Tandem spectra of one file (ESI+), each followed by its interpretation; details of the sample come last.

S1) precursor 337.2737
121.101 [0.13] C9H13+
135.117 [0.15] C10H15+
147.117 [0.17] C11H15+ loss of C10H22O3
149.132 [0.15] C11H17+ loss of C10H20O3
161.132 [0.20] C12H17+ loss of C9H20O3
163.148 [0.18] C12H19+ loss of C9H18O3
175.148 [0.23] C13H19+ loss of C8H18O3
245.226 [0.70] C18H29+ loss of C3H8O3
263.236 [1.00] C18H31O+ loss of C3H6O2
319.262 [0.15] C21H35O2+ loss of H2O
Annotation: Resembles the [M+H]+ spectrum of MG 18:2 (m/z 355.2843); the precursor differs by -H2O. That gives C21H37O3+. The link is tentative. It comes off at 1683 s.

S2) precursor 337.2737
135.117 [0.12] C10H15+
147.117 [0.12] C11H15+ loss of C10H22O3
149.132 [0.15] C11H17+ loss of C10H20O3
161.132 [0.19] C12H17+ loss of C9H20O3
163.148 [0.18] C12H19+ loss of C9H18O3
175.148 [0.21] C13H19+ loss of C8H18O3
189.164 [0.15] C14H21+ loss of C7H16O3
245.226 [0.69] C18H29+ loss of C3H8O3
263.236 [1.00] C18H31O+ loss of C3H6O2
319.263 [0.13] C21H35O2+ loss of H2O
Annotation: Composition C21H37O3+; not identified further. Likely class: Fatty Acyls. (p = 1.00). It comes off at 1686 s.

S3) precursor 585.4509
231.174 [0.06] C16H23O+
337.273 [0.24] C21H37O3+
339.289 [0.04] C21H39O3+
475.393 [0.11] C34H51O+ loss of C3H10O4
493.403 [0.49] C34H53O2+ loss of C3H8O3
494.407 [0.14]
511.413 [0.15] C34H55O3+ loss of C3H6O2
512.417 [0.04]
567.439 [1.00] C37H59O4+ loss of H2O
568.443 [0.28]
Annotation: Precursor ion composition C37H61O5+; no structure assigned. It comes off at 1692 s.

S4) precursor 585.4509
231.174 [0.06] C16H23O+
337.273 [0.20] C21H37O3+
339.289 [0.04]
475.393 [0.13] C34H51O+ loss of C3H10O4
493.403 [0.52] C34H53O2+ loss of C3H8O3
494.407 [0.07]
511.413 [0.13] C34H55O3+ loss of C3H6O2
549.429 [0.04]
567.439 [1.00] C37H59O4+ loss of H2O
568.443 [0.12]
Annotation: Precursor ion composition C37H61O5+; no structure assigned. It comes off at 1705 s.

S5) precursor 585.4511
231.174 [0.06] C16H23O+
337.273 [0.21] C21H37O3+
339.289 [0.04] C21H39O3+
475.393 [0.13] C34H51O+ loss of C3H10O4
493.403 [0.54] C34H53O2+ loss of C3H8O3
494.406 [0.15]
511.413 [0.14] C34H55O3+ loss of C3H6O2
549.429 [0.04]
567.439 [1.00] C37H59O4+ loss of H2O
568.442 [0.27]
Annotation: The ion is best explained as C37H61O5+. It comes off at 1710 s.

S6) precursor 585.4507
231.174 [0.05] C16H23O+
337.273 [0.21] C21H37O3+
339.289 [0.04]
475.393 [0.13] C34H51O+ loss of C3H10O4
493.403 [0.51] C34H53O2+ loss of C3H8O3
494.407 [0.06]
511.413 [0.14] C34H55O3+ loss of C3H6O2
549.429 [0.04] C37H57O3+ loss of 2 H2O
567.439 [1.00] C37H59O4+ loss of H2O
568.443 [0.09]
Annotation: The ion is best explained as C37H61O5+. It comes off at 1714 s.

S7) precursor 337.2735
135.117 [0.13] C10H15+
147.117 [0.14] C11H15+ loss of C10H22O3
149.132 [0.13] C11H17+ loss of C10H20O3
161.132 [0.21] C12H17+ loss of C9H20O3
163.148 [0.20] C12H19+ loss of C9H18O3
175.148 [0.24] C13H19+ loss of C8H18O3
189.163 [0.14] C14H21+ loss of C7H16O3
245.226 [0.70] C18H29+ loss of C3H8O3
263.236 [1.00] C18H31O+ loss of C3H6O2
319.262 [0.15] C21H35O2+ loss of H2O
Annotation: Composition C21H37O3+; not identified further. Likely class: Fatty Acyls. (p = 1.00). It comes off at 1719 s.

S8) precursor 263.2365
137.133 [0.07] C10H17+ loss of C8H14O
149.133 [0.13] C11H17+ loss of C7H14O
161.132 [0.10] C12H17+ loss of C6H14O
163.148 [0.11] C12H19+ loss of C6H12O
175.148 [0.11] C13H19+ loss of C5H12O
177.163 [0.07] C13H21+ loss of C5H10O
189.164 [0.11] C14H21+ loss of C4H10O
245.226 [1.00] C18H29+ loss of H2O
256.127 [0.09]
256.198 [0.08]
Annotation: Composition C18H31O+; not identified further. (p = 0.98). It comes off at 1725 s.

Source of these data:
Sample origin: Ascophyllum nodosum
MS platform: LTQ Orbitrap
Study design: Comparative untargeted metabolomics of ethyl acetate extracts from seven seaweeds and many microalgal strains from a culture collection, to explore chemical diversity across algal groups. A second analysis compares strains within genera, including four Dunaliella tertiolecta strains from different environments.
Material: seaweed tissue extract
Extract: ethyl acetate
Study: Exploring the Chemical Space of Seaweeds and Microalgae Using Comparative Metabolomics
Keywords: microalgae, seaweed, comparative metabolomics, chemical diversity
